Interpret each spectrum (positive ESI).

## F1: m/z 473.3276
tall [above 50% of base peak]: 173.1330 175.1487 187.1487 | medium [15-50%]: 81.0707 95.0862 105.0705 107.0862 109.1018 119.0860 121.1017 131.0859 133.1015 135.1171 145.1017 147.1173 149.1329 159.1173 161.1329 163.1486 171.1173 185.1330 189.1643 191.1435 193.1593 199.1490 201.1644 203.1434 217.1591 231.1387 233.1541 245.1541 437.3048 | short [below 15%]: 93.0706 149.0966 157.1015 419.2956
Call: C29H45O5+; most likely C29H44O5 as [M+H]+. No structure assigned. (p = 0.92). Elutes at 15.2 min.

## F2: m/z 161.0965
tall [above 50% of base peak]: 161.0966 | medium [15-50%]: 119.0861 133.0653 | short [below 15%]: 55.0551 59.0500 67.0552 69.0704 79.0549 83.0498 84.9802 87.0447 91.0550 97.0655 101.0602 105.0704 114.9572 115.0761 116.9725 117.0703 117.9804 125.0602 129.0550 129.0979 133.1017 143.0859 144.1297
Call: Fragment formulas: 133.0653 C9H9O+, 119.0861 C9H11+. The ion is C11H13O+. (p = 0.99). Elutes at 15.2 min.

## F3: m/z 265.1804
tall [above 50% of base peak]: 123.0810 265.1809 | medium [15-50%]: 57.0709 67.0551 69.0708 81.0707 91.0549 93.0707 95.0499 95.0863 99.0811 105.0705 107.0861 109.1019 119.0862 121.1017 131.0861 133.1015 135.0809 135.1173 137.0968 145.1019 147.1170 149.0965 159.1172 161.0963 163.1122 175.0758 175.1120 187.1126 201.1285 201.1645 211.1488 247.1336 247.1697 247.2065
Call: The ion is C16H25O3+. (p = 1.00). Elutes at 15.2 min.

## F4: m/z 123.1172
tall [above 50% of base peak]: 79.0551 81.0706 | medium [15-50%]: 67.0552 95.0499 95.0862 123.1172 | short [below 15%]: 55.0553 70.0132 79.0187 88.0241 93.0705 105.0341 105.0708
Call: The ion is C9H15+. (p = 1.00). Elutes at 15.2 min.

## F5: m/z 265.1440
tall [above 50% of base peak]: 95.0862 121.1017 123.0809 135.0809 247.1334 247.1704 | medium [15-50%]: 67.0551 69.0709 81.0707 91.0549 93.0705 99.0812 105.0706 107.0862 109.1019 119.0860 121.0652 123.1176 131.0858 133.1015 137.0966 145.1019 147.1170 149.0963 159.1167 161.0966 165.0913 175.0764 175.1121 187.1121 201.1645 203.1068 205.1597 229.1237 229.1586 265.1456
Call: The ion is C15H21O4+. (p = 1.00). Elutes at 15.2 min.

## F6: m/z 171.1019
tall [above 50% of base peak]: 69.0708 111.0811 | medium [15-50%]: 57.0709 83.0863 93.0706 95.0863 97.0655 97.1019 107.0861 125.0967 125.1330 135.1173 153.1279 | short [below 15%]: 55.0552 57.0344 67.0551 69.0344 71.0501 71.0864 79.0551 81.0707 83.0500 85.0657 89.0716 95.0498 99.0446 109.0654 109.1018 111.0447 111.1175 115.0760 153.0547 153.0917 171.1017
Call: C9H15O3+; most likely C9H14O3 as [M+H]+. No structure assigned. (p = 0.95). Elutes at 15.2 min.
Chance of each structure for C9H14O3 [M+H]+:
- 18% 4-hydroxybut-2-enyl 2-methylbut-2-enoate, CC=C(C)C(=O)OCC=CCO
- 4% [(Z)-hex-2-enyl] 2-oxopropanoate, CCCC=CCOC(=O)C(C)=O
- 78% other

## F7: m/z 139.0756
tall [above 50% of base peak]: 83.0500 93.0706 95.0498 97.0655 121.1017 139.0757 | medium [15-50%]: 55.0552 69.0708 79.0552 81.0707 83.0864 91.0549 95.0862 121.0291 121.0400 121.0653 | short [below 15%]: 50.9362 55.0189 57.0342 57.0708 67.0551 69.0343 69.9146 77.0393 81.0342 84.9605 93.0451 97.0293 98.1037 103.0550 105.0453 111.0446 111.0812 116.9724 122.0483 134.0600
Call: Peaks explained: 97.0655 C6H9O+, 95.0498 C6H7O+, 93.0706 C7H9+. The ion is C8H11O2+. (p = 1.00). Elutes at 15.2 min.

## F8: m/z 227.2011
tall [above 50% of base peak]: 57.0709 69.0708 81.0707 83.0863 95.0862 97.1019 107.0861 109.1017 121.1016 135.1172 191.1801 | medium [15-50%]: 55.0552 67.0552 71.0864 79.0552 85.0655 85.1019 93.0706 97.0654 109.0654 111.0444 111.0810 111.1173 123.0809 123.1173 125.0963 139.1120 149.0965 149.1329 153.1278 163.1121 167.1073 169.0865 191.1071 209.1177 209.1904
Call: C14H27O2+; most likely C14H26O2 as [M+H]+. No structure assigned. Likely class: Fatty Acyls. (p = 0.96). Elutes at 15.2 min.

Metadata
Source: Mus musculus
Acquired on: Q-Exactive
Study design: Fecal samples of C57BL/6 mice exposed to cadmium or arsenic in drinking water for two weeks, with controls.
Preparation in this study: Fecal samples; nanoLC (EASY nLC-1000) with C18 pre-column and 15 cm self-packed column, 0.1% formic acid/80% acetonitrile gradient; Q-Exactive, data-dependent Top 10, HCD NCE 30.
Sample: method: nanoLC Q-Exactive positive DDA; material: feces; strain: C57BL/6; medium: drinking water; time: 2 weeks exposure
Title: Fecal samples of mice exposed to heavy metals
